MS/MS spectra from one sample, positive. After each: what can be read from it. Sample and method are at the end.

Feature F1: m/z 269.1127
269.113: 100 precursor, 136.039: 22 C7H6NO2+, 237.087: 20 C11H13N2O4+ loss of CH4O, 209.092: 16 C10H13N2O3+ loss of C2H4O2, 181.061: 16 C8H9N2O3+ loss of C4H8O2, 134.081: 14 C5H12NO3+, 153.066: 14 C7H9N2O2+, 116.071: 13 C5H10NO2+, 144.066: 12 C6H10NO3+, 158.081: 7 C7H12NO3+, 126.055: 7 C6H8NO2+, 154.049: 5, 209.056: 5 C9H9N2O4+ loss of C3H8O, 112.039: 5 C5H6NO2+
Assignment: Likely formula C12H16N2O5 ([M+H]+, ion C12H17N2O5+). Estimated probability 0.85. Elutes at 38 s.

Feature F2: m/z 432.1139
178.050: 100 C9H8NO3+, 252.050: 76 C11H10NO6+, 150.055: 11 C8H8NO2+, 85.028: 6 C4H5O2+, 270.060: 5 C11H12NO7+, 122.060: 4 C7H8NO+
Assignment: Ion formula C17H22NO12+; adduct and structure open. Likely class: Organooxygen compounds. Estimated probability 0.92. Elutes at 58 s.

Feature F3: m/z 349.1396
188.071: 100 C11H10NO2+, 229.097: 92 C13H13N2O2+, 332.113: 71 C17H18NO6+ loss of NH3, 156.081: 52 C11H10N+, 144.081: 51 C10H10N+, 146.060: 49 C9H8NO+, 258.113: 40 C15H16NO3+ loss of C2H5NO3, 349.140: 37 precursor, 276.122: 35 C15H18NO4+ loss of C2H3NO2, 331.129: 29 C17H19N2O5+ loss of H2O, 168.081: 29 C12H10N+, 130.065: 29 C9H8N+, 202.086: 28 C12H12NO2+, 183.092: 18 C12H11N2+
Assignment: Ion formula C17H21N2O6+; adduct and structure open. Estimated probability 1.00. Elutes at 60 s.

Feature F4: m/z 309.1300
273.108: 100 C11H17N2O6+ loss of 2 H2O, 225.087: 83 C10H13N2O4+ loss of CH8O4, 208.061: 82 C10H10NO4+, 130.050: 77 C5H8NO3+, 291.118: 44 C11H19N2O7+ loss of H2O, 97.028: 35 C5H5O2+, 238.071: 20 C11H12NO5+ loss of H9NO3, 256.081: 20 C11H14NO6+ loss of 2 H2O + NH3, 84.045: 17 C4H6NO+, 192.065: 17 C10H10NO3+, 81.034: 14 C5H5O+, 147.076: 11 C5H11N2O3+, 237.087: 10 C11H13N2O4+ loss of H8O4, 142.050: 9 C6H8NO3+
Assignment: Ion formula C11H21N2O8+; adduct and structure open. Likely class: Carboxylic acids and derivatives. Estimated probability 1.00. Elutes at 35 s.

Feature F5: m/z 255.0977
255.097: 100 precursor, 238.071: 92 C11H12NO5+ loss of NH3, 192.065: 44 C10H10NO3+ loss of CH5NO2, 122.023: 30 C6H4NO2+, 150.055: 27 C8H8NO2+, 223.072: 25 C10H11N2O4+ loss of CH4O, 237.087: 24 C11H13N2O4+ loss of H2O, 210.076: 20 C10H12NO4+ loss of CH3NO, 136.039: 19 C7H6NO2+, 177.066: 18 C9H9N2O2+ loss of C2H6O3, 220.061: 13 C11H10NO4+ loss of H2O + NH3, 193.097: 13 C10H13N2O2+ loss of CH2O3, 164.070: 12 C9H10NO2+ loss of C2H5NO3, 111.044: 12 C6H7O2+
Assignment: Ion formula C11H15N2O5+; adduct and structure open. Estimated probability 1.00. Elutes at 62 s.

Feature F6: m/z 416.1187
228.087: 100 C10H14NO5+, 154.050: 89 C7H8NO3+, 416.119: 65 precursor, 210.076: 23 C10H12NO4+, 180.066: 8 C9H10NO3+, 138.091: 8 C8H12NO+, 157.014: 7 C6H5O5+, 384.091: 7 C16H18NO10+ loss of CH4O, 139.002: 6, 164.071: 6 C9H10NO2+, 284.113: 6 C13H18NO6+, 344.134: 6 C15H22NO8+ loss of C2O3, 138.055: 5 C7H8NO2+, 80.050: 5 C5H6N+
Assignment: Tentative composition C17H22NO11+. Estimated probability 0.63. Elutes at 53 s.

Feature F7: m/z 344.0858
300.095: 100 C13H15N3NaO4+ loss of CO2, 200.032: 42 C9H7NNaO3+, 344.086: 41 precursor, 179.043: 27 C6H8N2NaO3+, 326.122: 18, 308.112: 17, 231.097: 10, 160.037: 8 C7H7NNaO2+, 116.070: 7 C5H10NO2+, 280.118: 7, 86.097: 5, 227.105: 4, 336.814: 4, 326.930: 4
Assignment: Ion formula C14H15N3NaO6+; adduct and structure open. Likely class: Carboxylic acids and derivatives. This ion alone may not settle the call. Estimated probability 0.98. Elutes at 48 s.

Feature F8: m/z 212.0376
212.038: 100 precursor, 170.027: 94 C7H8NO2S+ loss of C2H2O, 142.032: 58 C6H8NOS+ loss of C3H2O2, 194.027: 58 C9H8NO2S+ loss of H2O, 164.034: 33 C8H6NO3+ loss of CH4S, 184.043: 20 C8H10NO2S+ loss of CO, 178.050: 17 C9H8NO3+ loss of H2S, 140.071: 14 C7H10NO2+ loss of C2OS, 138.055: 14 C7H8NO2+ loss of C2H2OS, 166.050: 13 C8H8NO3+ loss of CH2S, 150.055: 12 C8H8NO2+ loss of CH2OS, 98.975: 12, 139.063: 11 C7H9NO2+•, 158.997: 11
Assignment: Likely formula C9H9NO3S ([M+H]+, ion C9H10NO3S+). Estimated probability 0.97. Elutes at 53 s.

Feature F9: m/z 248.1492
202.144: 100 C10H20NO3+ loss of CH2O2, 248.149: 34 precursor, 188.128: 31 C9H18NO3+ loss of C2H4O2, 116.071: 18 C5H10NO2+, 142.123: 16 C8H16NO+, 158.118: 15 C8H16NO2+ loss of C3H6O3, 102.055: 8 C4H8NO2+, 88.039: 6 C3H6NO2+, 170.117: 6 C9H16NO2+ loss of C2H6O3, 86.096: 5 C5H12N+, 112.112: 5 C7H14N+, 114.055: 3, 184.133: 3
Assignment: Likely formula C11H21NO5 ([M+H]+, ion C11H22NO5+). Likely class: Carboxylic acids and derivatives. Estimated probability 0.99. Elutes at 41 s.

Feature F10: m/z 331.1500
120.081: 100 C8H10N+, 166.086: 58 C9H12NO2+, 313.136: 30, 295.125: 17, 267.131: 10, 121.084: 7, 133.084: 6, 167.090: 6, 265.126: 5, 293.121: 5, 311.131: 4, 132.081: 4, 131.049: 3, 149.060: 3
Assignment: Ion formula C14H23N2O7+; adduct and structure open. Likely class: Carboxylic acids and derivatives. Estimated probability 0.91. Elutes at 31 s.

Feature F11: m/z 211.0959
167.070: 100 C9H11O3+ loss of C2H4O, 149.060: 39 C9H9O2+ loss of C2H6O2, 181.086: 34 C10H13O3+ loss of CH2O, 121.065: 13 C8H9O+ loss of C3H6O3, 86.097: 7, 93.070: 6 C7H9+, 123.055: 5, 151.050: 5, 166.063: 4, 91.054: 4, 161.060: 4, 211.096: 4 precursor, 103.054: 3, 95.060: 3
Assignment: Ion formula C11H15O4+; adduct and structure open. Estimated probability 1.00. Elutes at 30 s.

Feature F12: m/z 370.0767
138.055: 100 C7H8NO2+, 166.050: 79 C8H8NO3+, 110.060: 26 C6H8NO+, 178.050: 7 C9H8NO3+, 95.013: 6 C5H3O2+, 141.018: 3
Assignment: Ion formula C15H16NO10+; adduct and structure open. Estimated probability 0.97. Elutes at 58 s.

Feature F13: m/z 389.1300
389.133: 100 precursor, 269.089: 19 C13H14N2NaO3+, 227.080: 11 C11H12N2NaO2+, 182.058: 9 C10H9NNaO+, 202.069: 7 C6H13NNaO5+, 210.053: 7 C11H9NNaO2+, 371.123: 6 C17H20N2NaO6+ loss of H2O, 143.032: 6 C4H8NaO4+, 309.121: 6 C16H18N2NaO3+ loss of CH4O4, 291.111: 4, 327.131: 3 C16H20N2NaO4+ loss of CH2O3, 258.060: 2, 201.061: 2, 353.111: 2
Assignment: Likely formula C17H22N2O7 ([M+Na]+, ion C17H22N2NaO7+). Estimated probability 0.97. Elutes at 60 s.
Structure candidates for C17H22N2O7 [M+Na]+, most likely first: O=CC(NC(Cc1c[nH]c2ccccc12)C(=O)O)C(O)C(O)C(O)CO (in silico): 12% | O=C(O)C(CC1=C2C=CC=CC2N=C1)NCC1(O)OCC(O)C(O)C1O: 10% | O=C(O)C(Cc1c[nH]c2ccccc12)NCC(=O)C(O)C(O)C(O)CO: 3% | something else: 75%

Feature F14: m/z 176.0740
159.047: 100 C7H11O2S+ loss of NH3, 87.026: 41 C4H7S+ loss of C3H7NO2, 130.069: 36 C6H12NS+ loss of CH2O2, 176.074: 36 precursor, 86.990: 20 C3H3OS+ loss of C4H11NO, 113.042: 19 C6H9S+ loss of CH5NO2, 105.000: 19 C3H5O2S+ loss of C4H9N, 85.011: 12 C4H5S+ loss of C3H9NO2, 76.022: 9 C2H6NS+, 88.039: 3, 96.081: 2
Assignment: Likely formula C7H13NO2S ([M+H]+, ion C7H14NO2S+). Likely class: Carboxylic acids and derivatives. Estimated probability 0.98. Elutes at 48 s.
Structure candidates for C7H13NO2S [M+H]+, most likely first: 2-propyl-1,3-thiazolidine-4-carboxylic acid, CCCC1NC(C(=O)O)CS1: 23% | 2-propan-2-yl-1,3-thiazolidine-4-carboxylic acid, CC(C)C1NC(C(=O)O)CS1: 7% | 5,6-dimethylthiomorpholine-3-carboxylic acid, CC1NC(C(=O)O)CSC1C: 5% | something else: 65%

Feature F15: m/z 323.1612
120.081: 100 C8H10N+, 166.086: 71 C9H12NO2+, 158.081: 26 C7H12NO3+, 112.076: 22 C6H10NO+, 140.070: 5, 116.070: 3, 131.049: 3 C9H7O+, 149.060: 3 C9H9O2+, 103.054: 2 C8H7+
Assignment: Level 3: related to the [M+H]+ ion of Glutamylphenylalanine, NC(CCC(=O)NC(Cc1ccccc1)C(=O)O)C(=O)O, with +C2H4 (+28.0313 Da). So [M+H]+ of C16H22N2O5. Treat the relationship as a lead only. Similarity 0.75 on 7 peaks. Elutes at 33 s.

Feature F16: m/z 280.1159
234.112: 100 C13H16NO3+ loss of CH2O2, 262.106: 68 C14H16NO4+ loss of H2O, 262.129: 45, 120.081: 40 C8H10N+, 216.123: 37, 280.117: 36 precursor, 244.118: 30, 132.081: 25 C9H10N+, 156.081: 22 C11H10N+, 131.058: 21, 216.102: 21 C13H14NO2+ loss of CH2O2 + H2O, 91.054: 20 C7H7+, 198.091: 18 C13H12NO+ loss of CH6O4, 130.065: 18 C9H8N+
Assignment: Ion formula C14H18NO5+; adduct and structure open. Likely class: Carboxylic acids and derivatives. Estimated probability 0.99. Elutes at 36 s.
Structure candidates for C14H19NO6 [M+H-H2O]+, most likely first: O=C(O)C(Cc1ccccc1)NCC(=O)C(O)C(O)CO: 27% | O=C(O)C(Cc1ccccc1)NCC1(O)OCC(O)C1O: 11% | something else: 62%

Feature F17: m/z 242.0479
170.027: 100 C7H8NO2S+ loss of C3H4O2, 196.043: 86 C9H10NO2S+ loss of CH2O2, 142.032: 37 C6H8NOS+, 150.055: 20 C8H8NO2+ loss of C2H4O2S, 242.048: 18 precursor, 125.060: 12 C7H9O2+, 163.063: 12 C9H9NO2+•, 224.090: 8, 153.052: 7, 112.037: 6, 162.055: 6 C9H8NO2+ loss of CH4O2S
Assignment: Tentative composition C10H12NO4S+. Estimated probability 0.78. Elutes at 37 s.

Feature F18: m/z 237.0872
237.087: 100 precursor, 209.092: 16 C10H13N2O3+ loss of CO, 139.050: 16 C6H7N2O2+ loss of C5H6O2, 136.039: 7 C7H6NO2+, 177.066: 3 C9H9N2O2+ loss of C2H4O2, 126.055: 3 C6H8NO2+, 112.039: 3 C5H6NO2+, 180.065: 3 C9H10NO3+ loss of C2H3NO, 181.097: 2 C9H13N2O2+ loss of C2O2, 127.050: 2 C5H7N2O2+, 179.081: 2 C9H11N2O2+ loss of C2H2O2, 153.066: 2 C7H9N2O2+ loss of C4H4O2, 205.061: 1 C10H9N2O3+ loss of CH4O, 110.060: 1 C6H8NO+
Assignment: Ion formula C11H13N2O4+; adduct and structure open. Estimated probability 0.99. Elutes at 51 s.

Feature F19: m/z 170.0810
155.058: 100 C7H9NO3+•, 170.081: 38 precursor, 140.034: 11 C6H6NO3+ loss of C2H6, 110.024: 4 C5H4NO2+ loss of C3H8O, 142.032: 2
Assignment: Likely formula C8H11NO3 ([M+H]+, ion C8H12NO3+). Estimated probability 0.97. Elutes at 30 s.

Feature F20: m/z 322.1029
130.050: 100 C5H8NO3+, 193.061: 32 C9H9N2O3+, 84.045: 26 C4H6NO+, 322.103: 13 precursor, 85.028: 10 C4H5O2+, 102.055: 8 C4H8NO2+, 129.066: 6 C5H9N2O2+, 166.050: 6 C8H8NO3+, 101.071: 4, 150.055: 3, 112.039: 2, 305.077: 2
Assignment: Ion formula C14H16N3O6+; adduct and structure open. Likely class: Carboxylic acids and derivatives. Estimated probability 1.00. Elutes at 47 s.

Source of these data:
Organism or sample type: Zea mays
Mass spectrometer: Q-Exactive
Preparation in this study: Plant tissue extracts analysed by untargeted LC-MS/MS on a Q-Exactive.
Time: time point T4
Treatment: uninoculated control
Material: root
Title: Corn Time Laps II
MassIVE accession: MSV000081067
